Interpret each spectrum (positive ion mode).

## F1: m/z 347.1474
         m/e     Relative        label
    211.0751          999  C14H11O2+
    225.0878          186
    251.1038          164
    253.0835          134 C16H13O3+ loss of C3H10O3
    105.0323          129     C7H5O+
    212.0754          124
    275.1047          100 C19H15O2+ loss of H8O4
    183.0795           95   C13H11O+
    257.0962           83 C19H13O+ loss of H10O5
    229.1006           61    C18H13+
    233.0964           61   C17H13O+
    106.0361           57
    258.0969           48
    232.0897           47
Assignment: Ion C19H23O6+, likely [M+H]+ of C19H22O6; structure open. Estimated probability 0.94. RT = 2.8 min.
Candidates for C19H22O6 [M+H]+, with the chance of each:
- Oc1ccc2cc1-c1cc(ccc1O)CC(O)C(O)CC(O)C(O)C2, p=0.35
- Oc1ccc2cc1-c1cc(ccc1O)CC(O)C(O)C(O)CC(O)C2, p=0.11
- none of these, p=0.54

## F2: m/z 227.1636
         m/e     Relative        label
    105.0330          999     C7H5O+
    149.0589          778
     95.0478          114     C6H7O+
    109.0630          106
    215.0208           89
    197.0107           88
     77.0374           84      C6H5+
    207.1401           80
    145.1049           72
    150.0623           70
    119.0822           67
    123.0803           67    C8H11O+
    106.0360           59
     91.0534           56      C7H7+
Assignment: Composition C13H23O3+; not identified further. Another ion of the same compound would help confirm this. Estimated probability 0.93. RT = 4.1 min

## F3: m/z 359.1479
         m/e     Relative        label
    163.0748          999  C10H11O2+
    105.0326          801     C7H5O+
    121.0279          612    C7H5O2+
    179.0705          448  C10H11O3+
    106.0383          105
    180.0735           78
    149.0600           65    C9H9O2+
    164.0789           61
    215.0190           59
    285.0658           52
    122.0306           51
    133.0634           44     C9H9O+
    197.0128           44
Assignment: Ion C20H23O6+, likely [M+H]+ of C20H22O6; structure open. Class: Benzene and substituted derivatives. Estimated probability 0.95. RT = 5.9 min

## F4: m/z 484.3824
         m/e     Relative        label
     89.0594          999    C4H9O2+
    133.0861          727   C6H13O3+
    177.1125          616   C8H17O4+
    149.0604          554    C9H9O2+
    334.1000          356
    327.2006          332  C14H31O8+
    215.0277          241
    280.2615          225
     85.0990          216
    105.0319          212     C7H5O+
    401.3097          206
     93.0698          204      C7H9+
    179.0014          194
    467.3508          179
Assignment: Composition C24H54NO8+; not identified further. Estimated probability 0.98. RT = 6.4 min

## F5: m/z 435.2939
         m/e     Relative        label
    155.0693          999   C8H11O3+
    105.0317          217
    145.1224          184   C8H17O2+
    163.1324          163   C8H19O3+
     89.0591          152    C4H9O2+
    173.0819          146   C8H13O4+
    157.0864          145   C8H13O3+
    111.0435          127    C6H7O2+
    197.0093          111
    317.2025           97
    149.0605           93    C9H9O2+
    215.0302           93
    217.1046           80
    295.0669           74
Assignment: Composition C22H43O8+; not identified further. Another ion of the same compound would help confirm this. Estimated probability 0.93. RT = 6.7 min

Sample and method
Species: Homo sapiens
Acquired on: maXis
Preparation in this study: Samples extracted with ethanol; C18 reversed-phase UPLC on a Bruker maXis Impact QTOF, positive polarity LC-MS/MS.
Run details: method: C18 RP-UPLC maXis Impact positive mode; material: oral cavity swab; clinical group: healthy late preterm infant
Tags: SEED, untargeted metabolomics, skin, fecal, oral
